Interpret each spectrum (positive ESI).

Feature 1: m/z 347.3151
ABUNDANT, over 30% at m/z 89.0602 151.0965 [C6H15O4+].
LESS ABUNDANT, 5 to 30% at m/z 85.1017 [C6H13+] 133.0859.
LOW ABUNDANCE, up to 5% at m/z 83.0860 97.1016 99.1172 107.0706 [C4H11O3+] 347.3149 [C20H43O4+ (precursor)].
Result: The ion is C20H43O4+. Class: Organooxygen compounds. (p = 1.00). Observed at 438 s.

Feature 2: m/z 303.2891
ABUNDANT, over 30% at m/z 89.0602 107.0706 [C4H11O3+].
LESS ABUNDANT, 5 to 30% at m/z 85.1017 [C6H13+].
LOW ABUNDANCE, up to 5% at m/z 83.0862 97.1016 99.1173 130.0863.
Result: The ion is C18H39O3+. (p = 1.00). Observed at 440 s.

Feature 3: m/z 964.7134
ABUNDANT, over 30% at m/z 89.0602 [C4H9O2+] 133.0859 [C6H13O3+].
LESS ABUNDANT, 5 to 30% at m/z 85.1017 [C6H13+] 87.0446 [C4H7O2+] 97.1016 [C7H13+] 117.0912 [C6H13O2+] 177.1121 [C8H17O4+].
LOW ABUNDANCE, up to 5% at m/z 83.0861 [C6H11+] 111.1170 131.0703 [C6H11O3+].
Result: C48H102NO17+; most likely C48H98O17 as [M+NH4]+. No structure assigned. (p = 0.96). Observed at 452 s.
Candidates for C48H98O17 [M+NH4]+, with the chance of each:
  CCCCCCCCCCCCCCCCOCCOCCOCCOCCOCCOCCOCCOCCOCCOCCOCCOCCOCCOCCOCCOCCO 0.30
  something else 0.70

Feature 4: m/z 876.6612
ABUNDANT, over 30% at m/z 89.0601 [C4H9O2+] 133.0859 [C6H13O3+].
LESS ABUNDANT, 5 to 30% at m/z 85.1017 [C6H13+] 87.0445 [C4H7O2+] 97.1015 [C7H13+] 117.0911 [C6H13O2+] 177.1119 [C8H17O4+].
LOW ABUNDANCE, up to 5% at m/z 83.0861 [C6H11+] 131.0703 [C6H11O3+] 313.3098.
Result: C44H94NO15+; most likely C44H90O15 as [M+NH4]+. No structure assigned. Class: Organooxygen compounds. (p = 0.96). Observed at 453 s.
Candidates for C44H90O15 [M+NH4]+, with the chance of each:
  CCCCCCCCCCCCCCCCOCCOCCOCCOCCOCCOCCOCCOCCOCCOCCOCCOCCOCCOCCO 0.43
  something else 0.57

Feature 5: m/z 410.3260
ABUNDANT, over 30% at m/z 163.0752 [C10H11O2+].
LESS ABUNDANT, 5 to 30% at m/z 91.0546 [C7H7+] 111.0443 [C6H7O2+].
LOW ABUNDANCE, up to 5% at m/z 83.0497 [C5H7O+] 85.1015 89.0601 107.0706.
Result: Tentative composition C24H44NO4+. (p = 0.88). Observed at 453 s.

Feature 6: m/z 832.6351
ABUNDANT, over 30% at m/z 89.0601 [C4H9O2+] 133.0858 [C6H13O3+].
LESS ABUNDANT, 5 to 30% at m/z 85.1017 [C6H13+] 87.0445 [C4H7O2+] 97.1015 [C7H13+] 117.0911 [C6H13O2+] 177.1119 [C8H17O4+].
LOW ABUNDANCE, up to 5% at m/z 83.0860 [C6H11+] 131.0702 [C6H11O3+] 313.3095 [C20H41O2+].
Result: C42H90NO14+; most likely C42H86O14 as [M+NH4]+. No structure assigned. Class: Organooxygen compounds. (p = 0.96). Observed at 455 s.
Candidates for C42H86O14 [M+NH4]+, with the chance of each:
  CCCCCCCCCCCCCCCCOCCOCCOCCOCCOCCOCCOCCOCCOCCOCCOCCOCCOCCO 0.30
  something else 0.70

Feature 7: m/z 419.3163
ABUNDANT, over 30% at m/z 85.1017 [C6H13+] 89.0602 149.0233 [C8H5O3+].
LESS ABUNDANT, 5 to 30% at m/z 121.0649 [C8H9O+] 133.0859 195.1225.
LOW ABUNDANCE, up to 5% at m/z 122.0682 127.1481 167.0337 [C8H7O4+] 177.1122.
Result: C26H43O4+; most likely C26H42O4 as [M+H]+. No structure assigned. (p = 0.93). Observed at 461 s.
Candidates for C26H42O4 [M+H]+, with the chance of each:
  Diisononyl phthalate, CC(C)CCCCCCOC(=O)c1ccccc1C(=O)OCCCCCCC(C)C 0.35
  something else 0.65

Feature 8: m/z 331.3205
ABUNDANT, over 30% at m/z 89.0602 107.0705 [C4H11O3+].
LESS ABUNDANT, 5 to 30% at m/z 85.1017 [C6H13+] 98.9845.
LOW ABUNDANCE, up to 5% at m/z 83.0861 97.1016 99.1171 111.1166 130.0865 176.9893.
Result: C20H43O3+; most likely C20H42O3 as [M+H]+. No structure assigned. (p = 0.99). Observed at 466 s.
Candidates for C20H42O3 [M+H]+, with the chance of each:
  2-(2-hexadecoxyethoxy)ethanol, CCCCCCCCCCCCCCCCOCCOCCO 0.46
  1-O-hexadecyl-2-O-methyl-glycerol, CCCCCCCCCCCCCCCCOCC(CO)OC 0.06
  something else 0.48

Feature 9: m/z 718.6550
ABUNDANT, over 30% at m/z 89.0602 107.0706 [C4H11O3+] 111.0443 [C6H7O2+] 129.0547 [C6H9O3+] 147.0651 [C6H11O4+] 331.3202 [C20H43O3+].
LESS ABUNDANT, 5 to 30% at m/z 101.0601 [C5H9O2+] 241.1795 [C14H25O3+] 259.1901 [C14H27O4+] 371.3152 [C22H43O4+].
Result: Formula only (level 4): ion C42H88NO7+; adduct uncertain. Observed at 467 s.

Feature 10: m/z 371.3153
ABUNDANT, over 30% at m/z 101.0600 [C5H9O2+] 111.0442 [C6H7O2+] 129.0546 [C6H9O3+] 147.0650 [C6H11O4+].
LESS ABUNDANT, 5 to 30% at m/z 83.0496 [C5H7O+].
LOW ABUNDANCE, up to 5% at m/z 241.1795 [C14H25O3+] 259.1901 [C14H27O4+].
Result: Di(2-ethylhexyl) adipate, C22H42O4, [M+H]+, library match (level 2). SMILES CCCCC(CC)COC(=O)CCCCC(=O)OCC(CC)CCCC Co-elutes with scan 9, which gives this ion as a fragment: possibly formed in the source. Observed at 468 s.

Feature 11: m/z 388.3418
ABUNDANT, over 30% at m/z 101.0600 [C5H9O2+] 111.0442 [C6H7O2+] 129.0545 [C6H9O3+] 147.0649 [C6H11O4+].
LESS ABUNDANT, 5 to 30% at m/z 259.1898 [C14H27O4+].
LOW ABUNDANCE, up to 5% at m/z 83.0496 [C5H7O+] 241.1794 371.3155.
Result: The ion is C22H46NO4+. Class: Fatty Acyls. (p = 1.00). Observed at 468 s.

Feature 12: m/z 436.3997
ABUNDANT, over 30% at m/z 89.0602 133.0859 149.0232 195.1226 [C8H19O5+] 395.3034 419.3727 [C24H51O5+].
LESS ABUNDANT, 5 to 30% at m/z 85.1017 [C6H13+] 167.0337 177.1120 394.3012.
Result: C24H54NO5+; most likely C24H50O5 as [M+NH4]+. No structure assigned. Class: Organooxygen compounds. (p = 0.99). Observed at 469 s.
Candidates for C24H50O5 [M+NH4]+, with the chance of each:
  2-[2-[2-(2-hexadecoxyethoxy)ethoxy]ethoxy]ethanol, CCCCCCCCCCCCCCCCOCCOCCOCCOCCO 0.48
  something else 0.52

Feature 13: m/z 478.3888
ABUNDANT, over 30% at m/z 81.0704 [C6H9+] 93.0703 [C7H9+] 95.0859 [C7H11+] 107.0858 [C8H11+] 109.1014 [C8H13+] 119.0856 [C9H11+] 121.1013 [C9H13+] 135.1168 [C10H15+] 149.1324 [C11H17+] 217.1949 [C16H25+].
Result: The ion is C29H52NO4+. (p = 0.99). Observed at 478 s.

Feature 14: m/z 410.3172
ABUNDANT, over 30% at m/z 151.0753 [C9H11O2+] 189.0909 [C12H13O2+] 191.1065 [C12H15O2+] 410.3157 [C28H42O2+ (precursor)].
LESS ABUNDANT, 5 to 30% at m/z 81.0704 [C6H9+] 95.0860 [C7H11+] 107.0858 [C8H11+] 109.1015 [C8H13+] 121.1014 [C9H13+] 203.1067 [C13H15O2+].
Result: Level 4: C28H42O2+. Observed at 478 s.

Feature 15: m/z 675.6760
ABUNDANT, over 30% at m/z 338.3412 [C22H44NO+].
LESS ABUNDANT, 5 to 30% at m/z 81.0704 [C6H9+] 83.0860 [C6H11+] 95.0859 [C7H11+] 97.1015 [C7H13+] 109.1014 [C8H13+] 111.1170 [C8H15+] 135.1167 [C10H15+] 303.3042 [C22H39+] 321.3148 [C22H41O+].
Result: The ion is C44H87N2O2+. Class: Fatty Acyls. (p = 0.99). Observed at 483 s.

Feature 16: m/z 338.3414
ABUNDANT, over 30% at m/z 81.0704 [C6H9+] 83.0861 [C6H11+] 95.0859 [C7H11+] 97.1016 [C7H13+] 303.3042 [C22H39+] 321.3148 [C22H41O+] 338.3414 [C22H44NO+ (precursor)].
LESS ABUNDANT, 5 to 30% at m/z 109.1014 [C8H13+] 111.1171 [C8H15+] 135.1168 [C10H15+].
Result: The ion is C22H44NO+. Possibly formed in the source. (p = 1.00). Observed at 486 s.

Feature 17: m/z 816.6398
ABUNDANT, over 30% at m/z 89.0601 [C4H9O2+] 133.0859 [C6H13O3+].
LESS ABUNDANT, 5 to 30% at m/z 85.1017 [C6H13+] 87.0445 [C4H7O2+] 97.1015 [C7H13+] 117.0911 [C6H13O2+] 177.1120 [C8H17O4+].
LOW ABUNDANCE, up to 5% at m/z 83.0860 [C6H11+] 111.1171 [C8H15+] 816.6387 [C42H90NO13+ (precursor)].
Result: C42H90NO13+; most likely C42H86O13 as [M+NH4]+. No structure assigned. Class: Organooxygen compounds. (p = 0.97). Observed at 492 s.
Candidates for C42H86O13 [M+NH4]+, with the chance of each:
  CCCCCCCCCCCCCCCCCCOCCOCCOCCOCCOCCOCCOCCOCCOCCOCCOCCOCCO 0.30
  something else 0.70

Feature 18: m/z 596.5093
ABUNDANT, over 30% at m/z 89.0602 133.0859.
LESS ABUNDANT, 5 to 30% at m/z 83.0861 [C6H11+] 85.1017 [C6H13+] 97.1016 [C7H13+] 177.1120 327.2010 [C14H31O8+] 579.4826 [C32H67O8+].
LOW ABUNDANCE, up to 5% at m/z 111.1171 [C8H15+] 341.3406.
Result: C32H70NO8+; most likely C32H66O8 as [M+NH4]+. No structure assigned. Class: Organooxygen compounds. (p = 0.97). Observed at 500 s.
Candidates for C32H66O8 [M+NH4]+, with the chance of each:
  CCCCCCCCCCCCCCCCCCOCCOCCOCCOCCOCCOCCOCCO 0.51
  something else 0.49

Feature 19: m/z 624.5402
ABUNDANT, over 30% at m/z 89.0602 133.0860 579.4821 [C32H67O8+] 624.5406 [C34H74NO8+ (precursor)].
LESS ABUNDANT, 5 to 30% at m/z 85.1017 [C6H13+] 97.1015 [C7H13+] 117.0916 [C6H13O2+] 177.1120 327.2002 [C14H31O8+] 341.3415 [C22H45O2+].
Result: C34H74NO8+; most likely C34H70O8 as [M+NH4]+. No structure assigned. (p = 0.96). Observed at 500 s.
Candidates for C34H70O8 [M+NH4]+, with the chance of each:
  CCCCCCCCCCCCCCCCCCCCOCCOCCOCCOCCOCCOCCOCCO (in silico) 0.16
  CC(C)CCCC(C)CCCC(C)CCCC(C)CCOCCOCCOCCOCCOCCOCCOCCO 0.06
  something else 0.78

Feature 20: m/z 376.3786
ABUNDANT, over 30% at m/z 89.0602 107.0706 [C4H11O3+].
LESS ABUNDANT, 5 to 30% at m/z 85.1017 [C6H13+] 359.3516 [C22H47O3+].
LOW ABUNDANCE, up to 5% at m/z 83.0860 97.1015 99.1176 111.1170 113.1328 138.0912.
Result: C22H50NO3+; most likely C22H46O3 as [M+NH4]+. No structure assigned. (p = 0.94). Observed at 509 s.
Candidates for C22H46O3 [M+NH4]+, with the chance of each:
  2-(2-octadecoxyethoxy)ethanol, CCCCCCCCCCCCCCCCCCOCCOCCO 0.42
  2-[2-(16-methylheptadecoxy)ethoxy]ethanol, CC(C)CCCCCCCCCCCCCCCOCCOCCO 0.16
  something else 0.42

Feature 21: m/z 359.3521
ABUNDANT, over 30% at m/z 89.0602 107.0706 [C4H11O3+].
LESS ABUNDANT, 5 to 30% at m/z 85.1016 [C6H13+].
LOW ABUNDANCE, up to 5% at m/z 97.1016 130.0873 284.2258.
Result: C22H47O3+; most likely C22H46O3 as [M+H]+. No structure assigned. (p = 0.98). Observed at 511 s.
Candidates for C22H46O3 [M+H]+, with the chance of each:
  2-(2-octadecoxyethoxy)ethanol, CCCCCCCCCCCCCCCCCCOCCOCCO 0.42
  2-[2-(16-methylheptadecoxy)ethoxy]ethanol, CC(C)CCCCCCCCCCCCCCCOCCOCCO 0.06
  something else 0.52

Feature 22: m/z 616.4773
ABUNDANT, over 30% at m/z 327.2526 [C19H35O4+].
LESS ABUNDANT, 5 to 30% at m/z 101.0601 [C5H9O2+] 111.0443 [C6H7O2+] 129.0547 [C6H9O3+] 201.1122 [C10H17O4+].
LOW ABUNDANCE, up to 5% at m/z 83.0498 85.1018 [C6H13+] 89.0602 147.0651 [C6H11O4+] 255.1953.
Result: C34H66NO8+; most likely C34H62O8 as [M+NH4]+. No structure assigned. (p = 0.98). Observed at 515 s.

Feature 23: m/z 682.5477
ABUNDANT, over 30% at m/z 87.0446 [C4H7O2+].
LESS ABUNDANT, 5 to 30% at m/z 89.0601 131.0704 [C6H11O3+] 133.0863 682.5433 [C36H76NO10+ (precursor)].
LOW ABUNDANCE, up to 5% at m/z 85.1018 [C6H13+] 97.1019 [C7H13+] 283.1668 546.2747 602.5159.
Result: C36H76NO10+; most likely C36H72O10 as [M+NH4]+. No structure assigned. Class: Carboxylic acids and derivatives. (p = 0.96). Observed at 530 s.
Candidates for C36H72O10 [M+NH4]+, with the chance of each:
  CCCCCCCCCCCCCCCCCCOCCOCCOCCOCCOCCOCCOCCOCCOC(C)=O 0.43
  something else 0.57

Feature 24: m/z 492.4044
ABUNDANT, over 30% at m/z 85.1017 [C6H13+] 149.0233 [C8H5O3+].
LESS ABUNDANT, 5 to 30% at m/z 83.0861 [C6H11+] 90.9773 141.1641 [C10H21+] 167.0343 [C8H7O4+] 184.8899 307.1916 [C18H27O4+].
LOW ABUNDANCE, up to 5% at m/z 99.1174 [C7H15+] 242.8478.
Result: C30H54NO4+; most likely C30H50O4 as [M+NH4]+. No structure assigned. (p = 0.93). Observed at 533 s.
Candidates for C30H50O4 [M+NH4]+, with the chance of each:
  Diundecyl phthalate, CCCCCCCCCCCOC(=O)c1ccccc1C(=O)OCCCCCCCCCCC 0.04
  bis(9-methyldecyl) benzene-1,4-dicarboxylate, CC(C)CCCCCCCCOC(=O)c1ccc(C(=O)OCCCCCCCCC(C)C)cc1 0.03
  CCCCCCCCCCCCOC(=O)c1ccc(C(=O)OCCCCCCCCCC)cc1 (in silico) 0.03
  something else 0.90

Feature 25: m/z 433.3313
ABUNDANT, over 30% at m/z 85.1017 [C6H13+] 149.0234 [C8H5O3+].
LESS ABUNDANT, 5 to 30% at m/z 90.9770.
LOW ABUNDANCE, up to 5% at m/z 80.9486 91.1078 127.1479 220.9341 235.1746 354.6715.
Result: C27H45O4+; most likely C27H44O4 as [M+H]+. No structure assigned. (p = 0.97). Observed at 537 s.

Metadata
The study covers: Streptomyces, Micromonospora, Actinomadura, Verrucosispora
MS platform: Q Exactive
Study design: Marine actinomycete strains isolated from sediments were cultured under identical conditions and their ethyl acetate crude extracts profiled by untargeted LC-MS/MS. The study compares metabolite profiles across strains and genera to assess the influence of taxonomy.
Sample: material: bacterial culture crude extract; time: 7 days; strain: PTE-020; medium: medium A1; method: Q Exactive, C18, positive mode; extract: ethyl acetate
Data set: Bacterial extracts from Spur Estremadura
